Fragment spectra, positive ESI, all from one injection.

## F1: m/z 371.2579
73.0294; 241 <C3H5O2+> / 89.0605; 360 / 91.0583; 253 / 95.0863; 195 <C7H11+>
105.0704; 187 <C8H9+> / 109.1017; 180 <C8H13+> / 121.1016; 179 <C9H13+> / 133.0862; 226
149.1329; 203 <C11H17+> / 203.1795; 239 <C15H23+ (C9H12O3 lost)> / 335.2370; 222 <C24H31O+ (2 H2O lost)> / 353.2473; 484 <C24H33O2+ (H2O lost)>
355.2624; 215 / 371.2577; 1000 <C24H35O3+ precursor>
Call: The ion is C24H35O3+. Retention 885 s.

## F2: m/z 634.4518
59.0503; 170 <C3H7O+> / 71.0866; 283 <C5H11+> / 73.0294; 117 <C3H5O2+> / 87.0449; 333 <C4H7O2+>
89.0606; 1000 <C4H9O2+> / 100.1129; 432 / 101.0604; 128 <C5H9O2+> / 121.0653; 140 <C8H9O+>
133.0865; 551 <C6H13O3+> / 165.0912; 160 <C10H13O2+> / 171.1018; 414 <C9H15O3+> / 247.2059; 213 <C17H27O+>
291.2318; 292 <C19H31O2+> / 337.2516; 152
Call: The ion is C33H64NO10+. Retention 883 s.

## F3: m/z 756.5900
57.0710; 117 <C4H9+> / 67.0552; 144 <C5H7+> / 69.0709; 192 <C5H9+> / 71.0866; 124 <C5H11+>
73.0658; 162 <C4H9O+> / 81.0708; 268 <C6H9+> / 83.0864; 219 <C6H11+> / 95.0864; 289 <C7H11+>
97.1020; 175 <C7H13+> / 109.1018; 161 <C8H13+> / 292.3000; 126 <C20H38N+> / 367.3208; 1000 <C23H43O3+>
368.3240; 227 / 390.2765; 170 <C20H41NO4P+>
Call: Likely formula C43H82NO7P ([M+H]+, ion C43H83NO7P+). Retention 879 s.

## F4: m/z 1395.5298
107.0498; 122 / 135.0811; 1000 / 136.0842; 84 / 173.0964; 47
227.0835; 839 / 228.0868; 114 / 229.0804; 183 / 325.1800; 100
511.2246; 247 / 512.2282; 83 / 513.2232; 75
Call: No confident match or formula. Retention 892 s.

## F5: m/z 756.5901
67.0553; 116 <C5H7+> / 69.0710; 151 <C5H9+> / 71.0866; 112 <C5H11+> / 73.0658; 401 <C4H9O+>
81.0708; 201 <C6H9+> / 83.0864; 197 <C6H11+> / 95.0864; 238 <C7H11+> / 97.1020; 153 <C7H13+>
109.1018; 166 <C8H13+> / 121.1017; 100 <C9H13+> / 292.3003; 128 <C20H38N+> / 367.3207; 1000 <C23H43O3+>
368.3242; 232 / 390.2760; 153 <C20H41NO4P+>
Call: Likely formula C43H82NO7P ([M+H]+, ion C43H83NO7P+). Class: Glycerophospholipids. Retention 869 s.

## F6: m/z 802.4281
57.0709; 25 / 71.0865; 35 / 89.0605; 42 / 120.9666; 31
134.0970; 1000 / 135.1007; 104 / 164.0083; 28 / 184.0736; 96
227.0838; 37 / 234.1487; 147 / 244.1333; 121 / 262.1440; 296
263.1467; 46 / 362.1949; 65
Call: Unassigned. Retention 873 s.

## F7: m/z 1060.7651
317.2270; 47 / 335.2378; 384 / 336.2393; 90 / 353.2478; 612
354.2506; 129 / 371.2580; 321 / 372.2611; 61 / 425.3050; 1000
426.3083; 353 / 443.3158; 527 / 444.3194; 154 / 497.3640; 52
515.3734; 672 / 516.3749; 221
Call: No annotation. Retention 886 s.

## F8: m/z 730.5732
67.0553; 127 <C5H7+> / 69.0709; 210 <C5H9+> / 81.0708; 212 <C6H9+> / 83.0864; 238 <C6H11+>
95.0864; 241 <C7H11+> / 97.1019; 182 <C7H13+> / 109.1017; 159 <C8H13+> / 121.1017; 144 <C9H13+>
135.1172; 127 <C10H15+> / 294.3157; 134 <C20H40N+> / 339.2896; 1000 <C21H39O3+> / 340.2931; 246
367.3206; 300 <C23H43O3+> / 392.2925; 151 <C20H43NO4P+>
Call: The ion is C41H81NO7P+. Retention 888 s.

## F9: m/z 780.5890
57.0710; 375 <C4H9+> / 67.0552; 377 <C5H7+> / 69.0710; 236 <C5H9+> / 71.0866; 466 <C5H11+>
81.0708; 455 <C6H9+> / 85.1020; 270 <C6H13+> / 93.0708; 305 <C7H9+> / 95.0863; 425 <C7H11+>
107.0862; 254 <C8H11+> / 109.1017; 222 <C8H13+> / 119.0861; 199 <C9H11+> / 121.1017; 250 <C9H13+>
389.3051; 1000 <C25H41O3+> / 392.2913; 225 <C24H40O4+•>
Call: The ion is C45H83NO7P+. Class: Glycerophospholipids. Retention 889 s.

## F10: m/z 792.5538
57.0710; 497 <C4H9+> / 67.0553; 465 <C5H7+> / 71.0866; 552 <C5H11+> / 81.0708; 503 <C6H9+>
85.1019; 457 <C6H13+> / 91.0550; 445 <C7H7+> / 93.0707; 346 <C7H9+> / 95.0862; 658 <C7H11+>
109.1016; 405 <C8H13+> / 173.0962; 416 <C12H13O+> / 184.0737; 1000 <C5H15NO4P+> / 651.5341; 852
652.5397; 335 / 757.3151; 393
Call: The ion is C45H79NO8P+. Class: Glycerophospholipids. Retention 875 s.

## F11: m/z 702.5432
57.0710; 354 <C4H9+> / 67.0551; 185 <C5H7+> / 69.0709; 271 <C5H9+> / 71.0866; 387 <C5H11+>
81.0708; 260 <C6H9+> / 83.0863; 341 <C6H11+> / 85.1021; 271 <C6H13+> / 89.0607; 213
95.0862; 402 <C7H11+> / 97.1021; 199 <C7H13+> / 109.1017; 262 <C8H13+> / 121.1017; 183 <C9H13+>
313.2740; 1000 <C19H37O3+> / 339.2899; 943 <C21H39O3+>
Call: The ion is C39H77NO7P+. Class: Glycerophospholipids. Retention 880 s.

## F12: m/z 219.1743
57.0710; 43 <C4H9+ (C11H14O lost)> / 99.0811; 20 <C6H11O+ (C9H12 lost)> / 109.1017; 22 <C8H13+ (C7H10O lost)> / 119.0859; 45 <C9H11+ (C6H12O lost)>
123.1173; 60 <C9H15+ (C6H8O lost)> / 133.1016; 48 <C10H13+ (C5H10O lost)> / 135.1173; 289 <C10H15+ (C5H8O lost)> / 147.1170; 19 <C11H15+ (C4H8O lost)>
161.1326; 45 <C12H17+ (C3H6O lost)> / 163.1119; 33 <C11H15O+ (C4H8 lost)> / 203.1441; 19 <C14H19O+ (CH4 lost)> / 203.1798; 108
205.1591; 40 <C14H21O+ (CH2 lost)> / 219.1745; 1000 <C15H23O+ precursor>
Call: The ion is C15H23O+. Retention 867 s.

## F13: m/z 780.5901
57.0711; 366 <C4H9+> / 67.0553; 424 <C5H7+> / 69.0710; 312 <C5H9+> / 71.0866; 462 <C5H11+>
79.0552; 239 <C6H7+> / 81.0708; 520 <C6H9+> / 85.1020; 291 <C6H13+> / 93.0707; 331 <C7H9+>
95.0863; 473 <C7H11+> / 109.1017; 258 <C8H13+> / 121.1017; 271 <C9H13+> / 389.3046; 1000 <C25H41O3+>
390.3105; 268 / 392.2923; 249 <C20H43NO4P+>
Call: The ion is C45H83NO7P+. Retention 868 s.

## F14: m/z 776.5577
67.0552; 410 <C5H7+> / 79.0222; 236 / 79.0551; 275 <C6H7+> / 81.0709; 326 <C6H9+>
91.0550; 223 <C7H7+> / 93.0706; 292 <C7H9+> / 95.0864; 315 <C7H11+> / 107.0861; 199 <C8H11+>
121.1016; 184 <C9H13+> / 131.0863; 212 <C10H11+> / 184.0737; 1000 <C5H15NO4P+> / 294.3149; 204 <C20H40N+>
385.2744; 437 / 392.2939; 186
Call: The ion is C45H79NO7P+. Class: Glycerophospholipids. Retention 892 s.

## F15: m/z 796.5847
57.0711; 367 <C4H9+> / 67.0553; 418 <C5H7+> / 71.0866; 568 <C5H11+> / 81.0709; 565 <C6H9+>
83.0864; 339 <C6H11+> / 85.1021; 346 <C6H13+> / 91.0550; 340 <C7H7+> / 95.0864; 657 <C7H11+>
97.1018; 263 <C7H13+> / 105.0705; 289 <C8H9+> / 109.1017; 406 <C8H13+> / 119.0859; 261 <C9H11+>
655.5661; 1000 <C43H75O4+ (C2H8NO4P lost)> / 656.5698; 413
Call: PE 40:4, C45H82NO8P, [M+H]+; phosphatidylethanolamine by its class-specific fragments. Only the total of carbons and double bonds is known. Retention 886 s.

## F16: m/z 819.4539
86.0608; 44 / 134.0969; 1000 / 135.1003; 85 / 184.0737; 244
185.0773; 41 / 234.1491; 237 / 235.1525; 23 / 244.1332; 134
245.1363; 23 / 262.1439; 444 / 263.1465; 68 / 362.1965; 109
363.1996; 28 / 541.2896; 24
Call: Not annotated. Retention 873 s.

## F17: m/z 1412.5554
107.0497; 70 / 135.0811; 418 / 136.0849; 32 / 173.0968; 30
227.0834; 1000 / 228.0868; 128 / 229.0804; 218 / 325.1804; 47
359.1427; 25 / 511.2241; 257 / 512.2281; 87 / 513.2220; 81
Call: Unknown. Retention 895 s.

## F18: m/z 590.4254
57.0711; 164 <C4H9+> / 71.0866; 376 <C5H11+> / 87.0449; 150 <C4H7O2+> / 89.0606; 1000
100.1128; 234 / 121.0653; 182 <C8H9O+> / 133.0865; 524 / 165.0912; 162 <C10H13O2+>
247.2055; 209 <C17H27O+> / 291.2317; 252 <C19H31O2+> / 337.2533; 242 / 355.2635; 187
412.2846; 222 <C23H40O6+•> / 484.3425; 778 <C27H48O7+•>
Call: The ion is C31H60NO9+. Class: Phenol ethers. Retention 896 s.

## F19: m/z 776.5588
67.0553; 515 <C5H7+> / 69.0711; 295 <C5H9+> / 71.0865; 313 <C5H11+> / 79.0551; 377 <C6H7+>
81.0708; 630 <C6H9+> / 91.0551; 429 <C7H7+> / 93.0707; 484 <C7H9+> / 95.0864; 537 <C7H11+>
105.0703; 331 <C8H9+> / 119.0863; 419 <C9H11+> / 121.1017; 291 <C9H13+> / 184.0738; 1000 <C5H15NO4P+>
385.2740; 890 / 392.2936; 302 <C20H43NO4P+>
Call: The ion is C45H79NO7P+. Retention 870 s.

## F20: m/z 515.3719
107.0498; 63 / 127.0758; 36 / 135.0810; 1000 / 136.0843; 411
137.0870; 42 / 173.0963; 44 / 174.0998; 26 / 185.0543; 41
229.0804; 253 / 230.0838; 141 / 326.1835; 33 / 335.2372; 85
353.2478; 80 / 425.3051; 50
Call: No annotation. Retention 891 s.

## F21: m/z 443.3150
73.0294; 226 <C3H5O2+> / 89.0606; 443 / 95.0863; 251 <C7H11+> / 100.1127; 305
101.0605; 169 <C5H9O2+> / 105.0705; 1000 <C8H9+> / 109.1019; 177 <C8H13+> / 133.0864; 263
205.1954; 172 <C15H25+> / 335.2375; 469 / 353.2481; 657 <C24H33O2+ (C4H10O2 lost)> / 357.2783; 405 <C24H37O2+ (C4H6O2 lost)>
371.2582; 223 <C24H35O3+ (C4H8O lost)> / 443.3195; 372 <C28H43O4+ precursor>
Call: The ion is C28H43O4+. Class: Steroids and steroid derivatives. Retention 887 s.

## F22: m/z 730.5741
67.0553; 136 <C5H7+> / 69.0709; 203 <C5H9+> / 81.0708; 205 <C6H9+> / 83.0864; 231 <C6H11+>
95.0863; 252 <C7H11+> / 97.1020; 197 <C7H13+> / 109.1017; 138 <C8H13+> / 121.1016; 154 <C9H13+>
135.1173; 141 <C10H15+> / 294.3156; 132 <C20H40N+> / 339.2896; 1000 <C21H39O3+> / 340.2929; 243
367.3207; 320 <C23H43O3+> / 392.2922; 167 <C20H43NO4P+>
Call: The ion is C41H81NO7P+. Class: Glycerophospholipids. Retention 877 s.

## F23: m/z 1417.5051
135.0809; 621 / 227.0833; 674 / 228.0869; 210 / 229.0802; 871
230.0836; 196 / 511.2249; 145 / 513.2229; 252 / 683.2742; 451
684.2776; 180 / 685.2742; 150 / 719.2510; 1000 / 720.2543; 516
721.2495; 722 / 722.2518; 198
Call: Not annotated. Retention 890 s.

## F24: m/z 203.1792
95.0863; 248 <C7H11+ (C8H12 lost)> / 107.0861; 103 <C8H11+ (C7H12 lost)> / 109.1017; 234 <C8H13+ (C7H10 lost)> / 113.9641; 198
119.0859; 180 <C9H11+ (C6H12 lost)> / 121.1016; 223 <C9H13+ (C6H10 lost)> / 123.1173; 137 <C9H15+ (C6H8 lost)> / 133.1015; 200 <C10H13+ (C5H10 lost)>
135.1172; 155 <C10H15+ (C5H8 lost)> / 147.1170; 147 <C11H15+ (C4H8 lost)> / 149.0235; 109 / 149.1327; 238 <C11H17+ (C4H6 lost)>
161.1326; 211 <C12H17+ (C3H6 lost)> / 203.1798; 1000 <C15H23+ precursor>
Call: The ion is C15H23+. Retention 882 s.

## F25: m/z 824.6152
67.0552; 183 <C5H7+> / 71.0865; 254 <C5H11+> / 81.0708; 247 <C6H9+> / 83.0862; 115 <C6H11+>
85.1018; 148 <C6H13+> / 95.0864; 230 <C7H11+> / 97.1019; 129 <C7H13+> / 109.1018; 136 <C8H13+>
402.1884; 204 / 563.2739; 198 / 663.3259; 1000 / 664.3301; 319
683.5944; 389 / 684.6013; 175
Call: Level 3: PE 42:4 | C47H86NO8P | [M+H]+. Retention 883 s.

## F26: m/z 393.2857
71.0865; 42 <C5H11+> / 149.0236; 231 <C8H5O3+> / 150.0268; 43 / 376.2595; 1000 <C21H34N3O3+ (NH3 lost)>
377.2626; 262 / 378.2660; 24
Call: Ion formula probably C21H37N4O3+. Retention 881 s.
Ranked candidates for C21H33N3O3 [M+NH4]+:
- CC(C)(C)C(=O)Nc1cc(NC(=O)C(C)(C)C)cc(NC(=O)C(C)(C)C)c1, p=25%
- something else, p=75%

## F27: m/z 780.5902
57.0710; 393 <C4H9+> / 67.0553; 482 <C5H7+> / 69.0710; 233 <C5H9+> / 71.0865; 558 <C5H11+>
81.0708; 559 <C6H9+> / 85.1020; 348 <C6H13+> / 93.0707; 404 <C7H9+> / 95.0862; 457 <C7H11+>
109.1017; 253 <C8H13+> / 121.1017; 345 <C9H13+> / 294.3164; 240 <C20H40N+> / 389.3052; 1000 <C25H41O3+>
390.3096; 271 / 392.2926; 259 <C20H43NO4P+>
Call: The ion is C45H83NO7P+. Class: Glycerophospholipids. Retention 879 s.

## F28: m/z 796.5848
57.0710; 502 <C4H9+> / 67.0552; 390 <C5H7+> / 71.0865; 511 <C5H11+> / 81.0708; 621 <C6H9+>
83.0863; 335 <C6H11+> / 85.1020; 480 <C6H13+> / 91.0550; 378 <C7H7+> / 93.0707; 359 <C7H9+>
95.0864; 683 <C7H11+> / 105.0706; 414 <C8H9+> / 109.1017; 372 <C8H13+> / 227.0839; 355 <C11H16O3P+>
655.5659; 1000 <C43H75O4+ (C2H8NO4P lost)> / 656.5698; 401
Call: Lipid: PE 40:4 (C45H82NO8P, [M+H]+). Retention 875 s.

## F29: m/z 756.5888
57.0710; 116 <C4H9+> / 67.0553; 137 <C5H7+> / 69.0709; 188 <C5H9+> / 71.0865; 112 <C5H11+>
81.0708; 231 <C6H9+> / 83.0864; 211 <C6H11+> / 95.0863; 278 <C7H11+> / 97.1020; 179 <C7H13+>
109.1018; 138 <C8H13+> / 121.1017; 108 <C9H13+> / 292.3003; 124 <C20H38N+> / 367.3208; 1000 <C23H43O3+>
368.3240; 239 / 390.2769; 180 <C20H41NO4P+>
Call: Likely formula C43H82NO7P ([M+H]+, ion C43H83NO7P+). Class: Glycerophospholipids. Retention 890 s.

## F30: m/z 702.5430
57.0710; 363 <C4H9+> / 69.0709; 251 <C5H9+> / 71.0866; 275 <C5H11+> / 81.0708; 302 <C6H9+>
83.0864; 322 <C6H11+> / 85.1020; 249 <C6H13+> / 89.0605; 314 / 95.0862; 341 <C7H11+>
97.1021; 255 <C7H13+> / 135.0810; 460 <C9H11O+> / 229.0810; 318 / 313.2737; 1000 <C19H37O3+>
339.2897; 734 <C21H39O3+> / 340.2930; 246
Call: The ion is C39H77NO7P+. Class: Glycerophospholipids. Retention 893 s.

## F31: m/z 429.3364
73.0658; 415 <C4H9O+> / 81.0708; 561 <C6H9+> / 89.0606; 557 / 95.0864; 665 <C7H11+>
100.1129; 393 / 105.0706; 567 <C8H9+> / 107.0860; 497 <C8H11+> / 109.1016; 455 <C8H13+>
127.0758; 1000 <C7H11O2+> / 143.0710; 819 / 163.1480; 469 <C12H19+> / 311.2950; 719 <C20H39O2+ (C8H6O lost)>
357.2773; 385 / 429.3376; 520 <C28H45O3+ precursor>
Call: The ion is C28H45O3+. Class: Steroids and steroid derivatives. Retention 867 s.

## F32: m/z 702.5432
57.0710; 315 <C4H9+> / 69.0709; 325 <C5H9+> / 71.0865; 433 <C5H11+> / 81.0710; 277 <C6H9+>
83.0863; 312 <C6H11+> / 85.1019; 281 <C6H13+> / 89.0606; 295 / 95.0862; 344 <C7H11+>
97.1019; 240 <C7H13+> / 109.1019; 228 <C8H13+> / 121.1014; 213 <C9H13+> / 313.2740; 950 <C19H37O3+>
339.2893; 1000 <C21H39O3+> / 340.2932; 211
Call: The ion is C39H77NO7P+. Class: Glycerophospholipids. Retention 869 s.

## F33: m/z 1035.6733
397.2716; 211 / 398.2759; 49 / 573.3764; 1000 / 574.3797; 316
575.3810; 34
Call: Unknown. Retention 888 s.

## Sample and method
Sample origin: Fusarium fujikuroi
Instrument: Q Exactive
Study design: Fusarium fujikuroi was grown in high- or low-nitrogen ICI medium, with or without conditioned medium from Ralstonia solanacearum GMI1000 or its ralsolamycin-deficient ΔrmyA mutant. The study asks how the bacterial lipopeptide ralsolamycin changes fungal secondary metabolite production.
Material: culture extract
Treatment: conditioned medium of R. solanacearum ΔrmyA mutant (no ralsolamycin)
Medium: high-nitrogen ICI medium (60 mM NH4NO3)
Data set: Fusarium
Repository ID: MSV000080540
